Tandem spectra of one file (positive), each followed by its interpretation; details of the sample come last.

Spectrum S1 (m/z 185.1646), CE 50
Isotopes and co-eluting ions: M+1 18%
86.0963 100% = C5H12N+ (C5H9NO lost),
72.0807 57% = C4H10N+,
69.0697 14% = C5H9+,
55.0542 9% = C4H7+,
44.0494 8% = C2H6N+
Interpretation: The ion is C10H21N2O+. Likely class: Carboxylic acids and derivatives. Elutes at 6.9 min.

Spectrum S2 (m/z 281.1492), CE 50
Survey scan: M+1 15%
72.0807 100% = C4H10N+ valine immonium,
55.0541 15% = C4H7+,
136.0756 9% = C8H10NO+ tyrosine immonium,
165.0543 5% = C9H9O3+ (piece *C(Cc1ccc(O)cc1)C(=O)O),
182.0810 5% = C9H12NO3+ (piece *NC(Cc1ccc(O)cc1)C(=O)O)
Interpretation: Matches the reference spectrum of Val-Tyr. Formula C14H20N2O4, ion [M+H]+, structure CC(C)C(N)C(=O)NC(Cc1ccc(O)cc1)C(=O)O. Regioisomers cannot be ruled out by MS2. (Organic acids and derivatives / Carboxylic acids and derivatives). Elutes at 6.9 min.

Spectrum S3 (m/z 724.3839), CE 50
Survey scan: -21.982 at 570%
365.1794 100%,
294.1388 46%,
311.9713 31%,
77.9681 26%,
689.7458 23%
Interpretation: Unknown. Elutes at 6.9 min.

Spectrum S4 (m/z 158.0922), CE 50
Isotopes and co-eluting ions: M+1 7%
158.0923 100% = precursor,
112.0868 93% = C5H10N3+ (CH2O2 lost),
70.0650 80% = C4H8N+ (C2H4N2O2 lost),
141.0659 9% = C6H9N2O2+ (NH3 lost),
71.0489 4% = C4H7O+ (C2H5N3O lost),
85.0758 4%,
95.0604 3%,
113.0706 3%
Interpretation: The ion is C6H12N3O2+. Likely class: Carboxylic acids and derivatives. Elutes at 6.9 min.

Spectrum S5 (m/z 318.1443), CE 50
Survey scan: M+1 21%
70.0650 100% = C4H8N+,
175.0864 19% = C10H11N2O+,
221.0919 17% = C11H13N2O3+ (C5H7NO lost),
158.0601 8% = C10H8NO+,
130.0649 4%,
72.0807 3%
Interpretation: The ion is C16H20N3O4+. Likely class: Carboxylic acids and derivatives. Elutes at 6.9 min.

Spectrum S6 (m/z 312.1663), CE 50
110.0712 100% = C5H8N3+,
156.0766 69% = C6H10N3O2+,
86.0963 20% = C5H12N+,
129.1022 10% = C6H13N2O+,
95.0604 9% = C5H7N2+,
70.0649 7% = C4H8N+,
83.0603 6% = C4H7N2+,
69.0700 4% = C5H9+,
251.1529 4%,
269.1598 4% = C12H21N4O3+ (HNCO lost),
166.0619 4%,
66.0803 3%,
125.9279 3%,
191.8148 3%
Interpretation: C13H22N5O4+; most likely C13H21N5O4 as [M+H]+. No structure assigned. Likely class: Carboxylic acids and derivatives. Elutes at 6.9 min.
Possible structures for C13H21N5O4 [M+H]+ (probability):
- CC(C)CC(NC(N)=O)C(=O)NC(Cc1cnc[nH]1)C(=O)O (in silico) 0.09
- CCC(C)C(NC(N)=O)C(=O)NC(Cc1cnc[nH]1)C(=O)O (in silico) 0.05
- not listed 0.86

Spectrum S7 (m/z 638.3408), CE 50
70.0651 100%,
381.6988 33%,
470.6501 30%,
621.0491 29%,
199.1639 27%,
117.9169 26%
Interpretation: No annotation. Elutes at 6.9 min.

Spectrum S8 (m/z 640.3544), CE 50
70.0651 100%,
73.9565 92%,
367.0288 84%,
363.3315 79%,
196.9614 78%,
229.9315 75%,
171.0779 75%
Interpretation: No annotation. Elutes at 7.0 min.

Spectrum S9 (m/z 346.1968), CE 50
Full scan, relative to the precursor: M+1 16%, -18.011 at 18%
72.0807 100% = C4H10N+,
84.0443 29% = C4H6NO+,
183.1128 27% = C9H15N2O2+,
201.1234 24% = C9H17N2O3+,
102.0547 18% = C4H8NO2+,
118.0863 17% = C5H12NO2+,
138.0913 8% = C8H12NO+,
55.0541 8% = C4H7+,
156.1019 7% = C8H14NO2+
Interpretation: C15H28N3O6+; most likely C15H27N3O6 as [M+H]+. No structure assigned. Likely class: Polypeptides. Elutes at 7.0 min.
Possible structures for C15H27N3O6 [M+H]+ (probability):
- Glu-Val-Val, CC(C)C(NC(=O)C(NC(=O)C(N)CCC(=O)O)C(C)C)C(=O)O 0.49
- Val-Glu-Val, CC(C)C(N)C(=O)NC(CCC(=O)O)C(=O)NC(C(=O)O)C(C)C 0.06
- not listed 0.45

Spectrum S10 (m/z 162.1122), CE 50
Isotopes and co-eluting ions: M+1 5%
162.1123 100% = precursor,
103.0388 69% = C4H7O3+ (C3H9N lost),
60.0807 67% = C3H10N+,
85.0283 37% = C4H5O2+ (C3H11NO lost),
43.0177 31% = C2H3O+,
102.0912 26% = C5H12NO+ (C2H4O2 lost),
57.0334 9% = C3H5O+,
59.0729 2%
Interpretation: The ion is C7H16NO3+. Likely class: Organonitrogen compounds. Elutes at 7.0 min.

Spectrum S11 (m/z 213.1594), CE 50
70.0650 100% = C4H8N+,
116.0705 11% = C5H10NO2+ (C6H11N lost)
Interpretation: The ion is C11H21N2O2+. Elutes at 7.0 min.

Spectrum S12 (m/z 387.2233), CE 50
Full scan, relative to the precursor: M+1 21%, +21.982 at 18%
70.0650 100% = C4H8N+,
187.1077 42% = C8H15N2O3+,
173.1282 16% = C8H17N2O2+,
72.0806 9% = C4H10N+,
74.0600 5% = C3H8NO+,
101.0710 4% = C4H9N2O+,
128.1071 4% = C7H14NO+
Interpretation: C17H31N4O6+; most likely C17H30N4O6 as [M+H]+. No structure assigned. Elutes at 7.0 min.
Possible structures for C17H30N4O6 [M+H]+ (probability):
- CC(NC(=O)C1CCCN1C(=O)C(NC(=O)C(N)C(C)O)C(C)C)C(=O)O (in silico) 0.18
- CC(C)C(NC(=O)C(N)C(C)O)C(=O)N1CCCC1C(=O)N(C)CC(=O)O 0.06
- not listed 0.76

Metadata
Source: Escherichia coli
Instrument: Thermo Orbitrap Exploris 240
This injection: dose: 4x MIC; time: 0 h; strain: clinical isolate; material: culture supernatant
Study: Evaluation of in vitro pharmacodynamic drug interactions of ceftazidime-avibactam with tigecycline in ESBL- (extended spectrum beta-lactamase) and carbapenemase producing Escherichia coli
